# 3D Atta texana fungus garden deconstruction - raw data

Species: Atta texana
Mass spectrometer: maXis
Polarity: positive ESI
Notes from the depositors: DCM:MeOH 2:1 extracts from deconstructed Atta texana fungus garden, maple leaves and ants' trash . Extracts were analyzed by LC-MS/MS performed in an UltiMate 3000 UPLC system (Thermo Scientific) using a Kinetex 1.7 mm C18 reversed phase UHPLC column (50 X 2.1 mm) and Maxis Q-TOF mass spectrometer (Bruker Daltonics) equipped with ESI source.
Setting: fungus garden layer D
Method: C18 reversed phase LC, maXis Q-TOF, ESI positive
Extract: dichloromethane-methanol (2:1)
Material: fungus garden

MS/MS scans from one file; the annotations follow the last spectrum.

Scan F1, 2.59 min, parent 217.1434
97.0652 4 C6H9O+
103.0550 2
105.0697 20 C8H9+
106.0755 4
107.0858 6 C8H11+
108.0909 1
109.0649 2
119.0873 4
121.1013 100
122.1044 13
123.0798 2
123.1133 2
133.0774 4
134.0767 2
135.1174 4
136.1208 2
139.0757 2
139.1089 3
163.1136 4
172.0771 1
181.1208 6
182.1248 2
Scan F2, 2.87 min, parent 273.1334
107.0852 15 C8H11+
109.0642 16 C7H9O+
109.1034 17
111.0824 22
125.0970 42
131.0850 15 C10H11+
133.1019 18
135.0791 27
141.0907 15 C8H13O2+
145.0982 13
149.0960 46 C10H13O+
153.0906 42 C9H13O2+
159.0801 13 C11H11O+
167.1070 100 C10H15O2+
168.1112 15
173.0928 18
175.1075 18
177.0936 19
191.1075 14
193.1209 13
195.1008 77 C11H15O3+
196.1048 13
Scan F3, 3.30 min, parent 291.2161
95.0846 35 C7H11+
105.0709 16
107.0849 32 C8H11+
109.1004 60 C8H13+
119.0850 20 C9H11+
121.1010 40
123.1145 16
131.0821 18
135.1160 23
137.1314 31 C10H17+
147.1186 22
157.1004 20 C12H13+
159.1166 30 C12H15+
163.1117 34
175.1104 15
175.1477 29 C13H19+
177.1629 100 C13H21+
178.1713 20
193.0496 24
201.1662 20
219.1746 17 C15H23O+
245.1527 16
Scan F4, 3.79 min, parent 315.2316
95.0855 34 C7H11+
109.1001 34 C8H13+
119.0835 32
131.0858 33 C10H11+
133.0995 39
145.1015 55
147.1146 27
157.1018 70 C12H13+
161.0983 32
171.1162 31 C13H15+
173.1332 47 C13H17+
175.1124 71 C12H15O+
185.0995 25
185.1334 75
189.0887 26
191.1054 32
203.1066 100 C13H15O2+
213.1276 61 C15H17O+
217.1240 55
231.1403 25
269.2275 31 C20H29+
315.2303 57 precursor
Scan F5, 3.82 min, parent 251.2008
95.0859 85 C7H11+
96.0939 18
106.0735 15
107.0866 60
109.1013 100 C8H13+
119.0889 28
121.0995 33
123.1173 50 C9H15+
133.0998 39
135.1171 82
137.1326 18 C10H17+
145.1038 23
149.0999 18
149.1333 14 C11H17+
151.1103 14
159.1173 30
163.1139 32
173.1318 32 C13H17+
187.1485 13 C14H19+
191.1790 28 C14H23+
215.1754 23
233.1885 14
Scan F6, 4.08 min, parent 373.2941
95.0859 55 C7H11+
107.0870 43
109.1009 62 C8H13+
121.1012 34
123.0804 24 C8H11O+
123.1169 44 C9H15+
135.1166 60
137.1343 38
147.1180 26
149.1328 100 C11H17+
159.1148 27
161.0976 26
167.1063 34 C10H15O2+
175.1118 29 C12H15O+
177.1285 24
177.1640 49 C13H21+
191.1792 30 C14H23+
195.1372 34 C12H19O2+
205.1941 32 C15H25+
235.1707 22
263.1993 31
319.2643 83 C21H35O2+
Scan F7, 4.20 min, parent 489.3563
105.0709 22
109.1007 24 C8H13+
119.0857 36 C9H11+
121.1011 30
133.1009 40
135.1172 51
147.1158 34
149.0971 25
159.1179 29
171.1182 21
173.1328 31 C13H17+
175.1484 41 C13H19+
186.1483 21
187.1476 72 C14H19+
189.1247 23
191.1422 21 C13H19O+
205.1582 68 C14H21O+
223.1690 29 C14H23O2+
247.1670 21
453.3336 26 C30H45O3+
471.3483 23 C30H47O4+
489.3562 100 precursor
Scan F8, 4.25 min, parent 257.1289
183.0703 26
184.1116 27 C13H14N+
185.0703 22 C11H9N2O+
185.1074 42 C12H13N2+
186.1144 58 C12H14N2+•
187.0887 24
197.0848 49
199.0892 43
200.0935 63 C12H12N2O+•
201.1003 23
201.1371 78
212.1062 53 C14H14NO+
213.0640 52
213.1016 42 C13H13N2O+
214.1115 49
227.0817 56 C13H11N2O2+
228.0921 30
229.0993 23
229.1325 100 C14H17N2O+
230.1379 29
241.0977 80 C14H13N2O2+
242.1048 57 C14H14N2O2+•
Scan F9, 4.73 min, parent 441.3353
107.0844 34
121.0995 40
123.1162 35 C9H15+
133.1010 54
135.1172 29
145.0984 32
147.1193 44
159.1174 42 C12H15+
161.1297 28
171.1161 27 C13H15+
173.1342 34
175.1485 30 C13H19+
187.1492 37
197.1311 55
209.1305 28
211.1458 32
241.1586 31 C17H21O+
255.1743 28 C18H23O+
269.1526 45 C18H21O2+
283.1693 100 C19H23O2+
423.3254 58 C29H43O2+
441.3317 33 precursor
Scan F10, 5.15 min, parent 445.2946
107.0857 28 C8H11+
109.1020 28 C8H13+
133.1017 35
135.1164 26
137.1314 23 C10H17+
147.1154 24
159.1161 28 C12H15+
161.1328 37 C12H17+
171.1155 24
175.1469 31
177.1625 22
189.1627 32 C14H21+
199.1481 40 C15H19+
215.1417 30
217.1564 25
235.1676 31
245.1521 31 C16H21O2+
285.1824 29
289.2131 30
383.2939 100 C26H39O2+
384.2973 24
401.3068 33 C26H41O3+
Scan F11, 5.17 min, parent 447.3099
107.0859 35 C8H11+
109.1009 33 C8H13+
121.1010 31
133.1011 47
135.1171 37
137.1323 35 C10H17+
147.1166 31
149.1320 29 C11H17+
161.1325 28 C12H17+
171.1175 23 C13H15+
175.1484 26 C13H19+
185.1314 26 C14H17+
189.1635 25 C14H21+
197.1316 23 C15H17+
199.1477 40 C15H19+
215.1431 30 C15H19O+
217.1233 27
235.1688 35 C15H23O2+
245.1546 26 C16H21O2+
373.3093 27 C25H41O2+
383.2932 100 C26H39O2+
384.2977 25
Scan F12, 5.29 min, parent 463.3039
95.0854 16 C7H11+
105.0689 28 C8H9+
109.1016 17 C8H13+
119.0844 16 C9H11+
121.1009 23
133.1015 100
134.1047 18
135.1169 30
147.1158 22
159.1178 18
161.0977 23
161.1353 36
171.1189 13
175.1473 24 C13H19+
187.1486 19 C14H19+
189.1644 97 C14H21+
217.1228 14 C14H17O2+
273.2576 73 C20H33+
274.2597 24
277.1425 19 C16H21O4+
315.1934 18
417.2999 19 C26H41O4+
Scan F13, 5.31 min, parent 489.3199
109.1032 24
121.1011 22
133.0999 25
135.1180 26
145.1002 23
147.1162 27
149.1335 24
159.1157 21 C12H15+
161.1329 29 C12H17+
173.1318 20 C13H17+
175.1473 28 C13H19+
187.1506 31
189.1641 25 C14H21+
199.1488 21 C15H19+
205.1584 19 C14H21O+
215.1787 20 C16H23+
231.1380 24 C15H19O2+
356.2693 27 C24H36O2+•
397.3079 53 C27H41O2+
443.3153 100 C28H43O4+
444.3234 24 C28H44O4+•
487.3374 31
Scan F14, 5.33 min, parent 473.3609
95.0868 36
107.0849 33 C8H11+
119.0861 52 C9H11+
121.1006 47
133.1016 51
135.0804 49 C9H11O+
135.1173 42
145.0987 32
147.1178 38
161.1312 47
173.1337 61
175.1128 35
175.1493 59
187.1477 38 C14H19+
189.1626 100 C14H21+
201.1626 39 C15H21+
205.1587 38 C14H21O+
217.1583 44 C15H21O+
231.1754 38 C16H23O+
235.1697 45 C15H23O2+
455.3512 68 C30H47O3+
473.3619 95 precursor
Scan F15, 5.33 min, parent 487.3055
109.0649 41 C7H9O+
133.1008 73
135.1163 92
145.1017 59
147.1170 63
161.1341 61
173.1306 62
175.1111 65 C12H15O+
175.1481 72 C13H19+
187.1472 48 C14H19+
199.1094 40
201.1633 72 C15H21+
203.1416 47
215.1429 58 C15H19O+
217.1572 49
221.1548 59
233.1548 44
370.2477 53
423.2926 53
441.2997 100 C28H41O4+
469.3222 47
485.3204 54
Scan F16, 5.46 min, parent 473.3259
107.0869 37
119.0866 33
121.1019 36
133.1007 89
149.1318 35 C11H17+
161.0969 41 C11H13O+
161.1322 43 C12H17+
175.1477 33 C13H19+
189.1635 42 C14H21+
199.1477 32 C15H19+
241.1596 70 C17H21O+
245.1187 32
255.1375 36 C17H19O2+
269.1532 87 C18H21O2+
271.1696 100 C18H23O2+
273.1485 46 C17H21O3+
273.2578 51 C20H33+
287.1619 87
315.1583 36 C19H23O4+
427.3170 44
437.3081 34
455.3158 64 C29H43O4+
Scan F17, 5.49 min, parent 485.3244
107.0840 6
119.0847 8 C9H11+
121.1021 6
133.1019 10
135.1171 6
147.1170 9
159.1159 7 C12H15+
173.1331 11 C13H17+
175.1484 11 C13H19+
187.1489 6 C14H19+
189.1283 7
189.1641 9 C14H21+
193.1214 8 C12H17O2+
199.1480 6 C15H19+
211.1491 7
217.1570 6
233.1531 8 C15H21O2+
441.3007 9 C28H41O4+
449.3045 6 C30H41O3+
467.3145 23 C30H43O4+
468.3175 8
485.3242 100 precursor
Scan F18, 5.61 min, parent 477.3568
95.0852 48 C7H11+
109.0998 44
123.1164 44 C9H15+
133.0998 57
143.0849 43 C11H11+
145.1016 58
147.1156 51
159.1178 79
161.0967 46 C11H13O+
161.1318 44 C12H17+
173.0964 45 C12H13O+
175.1479 80 C13H19+
187.1477 95 C14H19+
189.0887 59
197.1327 100 C15H17+
213.1628 52 C16H21+
215.1433 50 C15H19O+
239.1787 74 C18H23+
241.1583 65 C17H21O+
255.1784 50
283.1692 64
423.3288 65
Scan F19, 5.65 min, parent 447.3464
95.0845 43 C7H11+
105.0701 39 C8H9+
109.1011 33 C8H13+
119.0844 38
121.1008 38
133.1002 78
135.1172 47
137.1321 31 C10H17+
145.1021 49
147.1169 84
159.1186 39
161.1316 100 C12H17+
171.1176 33 C13H15+
173.1290 27
175.1117 36 C12H15O+
175.1469 75
189.1630 81 C14H21+
201.1679 31
203.1795 36 C15H23+
219.1403 28
273.2576 63 C20H33+
400.3232 28
Scan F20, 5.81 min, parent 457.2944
119.0857 26 C9H11+
121.1033 23
133.1017 28
135.1167 55
145.0973 23
147.1181 28
157.1019 31 C12H13+
159.1161 34 C12H15+
161.0950 22 C11H13O+
163.1478 23 C12H19+
187.1508 23
189.1656 21
215.0711 22 C13H11O3+
215.1445 22
255.1414 21
277.1077 22 C15H17O5+
301.1425 26 C18H21O4+
411.2877 58 C27H39O3+
412.2945 44
413.3039 23 C27H41O3+
441.2998 32
457.2946 100 precursor
Scan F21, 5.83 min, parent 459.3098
109.1005 56 C8H13+
123.1173 43 C9H15+
145.1008 67
149.1338 53
159.1170 43 C12H15+
161.0967 54 C11H13O+
173.1303 42
175.1471 58 C13H19+
185.1309 48
189.1632 54 C14H21+
197.1318 45 C15H17+
213.0885 43
215.0699 65 C13H11O3+
241.1233 85 C16H17O2+
255.1375 58 C17H19O2+
259.1318 46 C16H19O3+
269.1566 45
273.1477 54 C17H21O3+
283.1659 50
301.1447 53 C18H21O4+
395.2919 54
441.3015 100 C28H41O4+
Scan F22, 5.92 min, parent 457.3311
95.0851 33 C7H11+
107.0857 52 C8H11+
119.0883 41
121.1018 39
133.1008 71
135.1185 69
137.1338 39
147.1169 59
149.1336 32
159.1164 60 C12H15+
161.1336 46
173.1326 39 C13H17+
175.1104 32
175.1466 68
187.1500 55
189.1637 100 C14H21+
199.1449 42
201.1635 59 C15H21+
203.1795 54 C15H23+
227.1063 39 C15H15O2+
255.1362 33
455.3161 35
Scan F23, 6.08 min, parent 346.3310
95.0864 6 C7H11+
109.1031 6
111.1171 3
151.0744 3
254.2828 4 C17H36N+
266.2851 5 C18H36N+
280.2984 26 C19H38N+
281.3014 6
282.3183 13
283.3181 6
284.2846 6
292.3015 34
293.2950 5
298.3092 48 C19H40NO+
299.3152 12
300.3207 3
310.3086 100 C20H40NO+
311.3172 14
312.3162 4
328.3210 44 C20H42NO2+
329.3264 7
346.3314 18 precursor
Scan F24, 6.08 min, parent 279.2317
95.0851 100 C7H11+
96.0902 20
105.0725 22
107.0862 26 C8H11+
109.0625 7
117.0679 9
121.1014 21
123.1172 18 C9H15+
131.0851 22 C10H11+
133.1035 17
135.0811 11 C9H11O+
135.1183 16
145.1029 26
146.1051 8
149.0987 10
149.1317 7 C11H17+
150.0970 12
173.1336 23
195.1408 13
218.1000 9
224.1751 7
261.2204 15 C18H29O+
Scan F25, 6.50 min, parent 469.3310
107.0852 19 C8H11+
109.1029 14
121.0648 27 C8H9O+
121.1016 14
123.1169 12 C9H15+
133.1002 20
135.0811 39 C9H11O+
135.1165 14
137.1314 11 C10H17+
147.1171 22
149.0589 100 C9H9O2+
149.1328 18 C11H17+
150.0626 14
161.0968 27 C11H13O+
163.0758 41 C10H11O2+
177.1659 15
189.0901 78 C12H13O2+
189.1642 41 C14H21+
233.1528 14 C15H21O2+
235.1669 14
423.3260 15 C29H43O2+
469.3294 45 precursor

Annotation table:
F1 (217.1434): Ion C11H21O4+, likely [M+H]+ of C11H20O4; structure open.
F2 (273.1334): Composition C13H21O6+; not identified further. Another ion of the same compound would help confirm this.
F3 (291.2161): Ion C15H31O5+, likely [M+H]+ of C15H30O5; structure open.
F4 (315.2316): Composition C21H31O2+; not identified further.
F5 (251.2008): Composition C16H27O2+; not identified further.
Candidates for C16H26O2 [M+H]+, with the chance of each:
0.23 Sclareolide, CC1(C)CCCC2(C)C1CCC1(C)OC(=O)CC12
0.04 Cupreal, CC1C2CC(C)(C)CC2C2(C)CC2(C=O)C1CO
0.73 something else
F6 (373.2941): Ion C21H41O5+, likely [M+H]+ of C21H40O5; structure open.
F7 (489.3563): Composition C30H49O5+; not identified further. Class: Prenol lipids.
F8 (257.1289): Composition C15H17N2O2+; not identified further.
F9 (441.3353): Composition C29H45O3+; not identified further.
F10 (445.2946): Composition C27H41O5+; not identified further.
F11 (447.3099): Composition C27H43O5+; not identified further.
F12 (463.3039): Composition C27H43O6+; not identified further.
F13 (489.3199): Composition C29H45O6+; not identified further.
F14 (473.3609): Ion C30H49O4+, likely [M+H]+ of C30H48O4; structure open.
F15 (487.3055): Composition C29H43O6+; not identified further.
F16 (473.3259): Composition C29H45O5+; not identified further.
F17 (485.3244): Composition C30H45O5+; not identified further.
Candidates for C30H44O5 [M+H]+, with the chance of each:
0.08 CC1(C(=O)O)CCC2(C)CCC3(C)C(=CC(=O)C4C5(C)CCC(=O)OC(C)(C)C5CCC43C)C2C1
0.03 C=C(C)C1CCC2(C)C(C(=O)C=C3C4CC(C)(C(=O)O)CCC4(C)CCC32C)C1(C)CCC(=O)O
0.89 something else
F18 (477.3568): Composition C29H49O5+; not identified further.
F19 (447.3464): Composition C28H47O4+; not identified further.
F20 (457.2944): Composition C28H41O5+; not identified further.
F21 (459.3098): Composition C28H43O5+; not identified further.
F22 (457.3311): Composition C29H45O4+; not identified further.
F23 (346.3310): Ion C20H44NO3+, likely [M+H]+ of C20H43NO3; structure open.
F24 (279.2317): Composition C18H31O2+; not identified further.
F25 (469.3310): Composition C30H45O4+; not identified further.
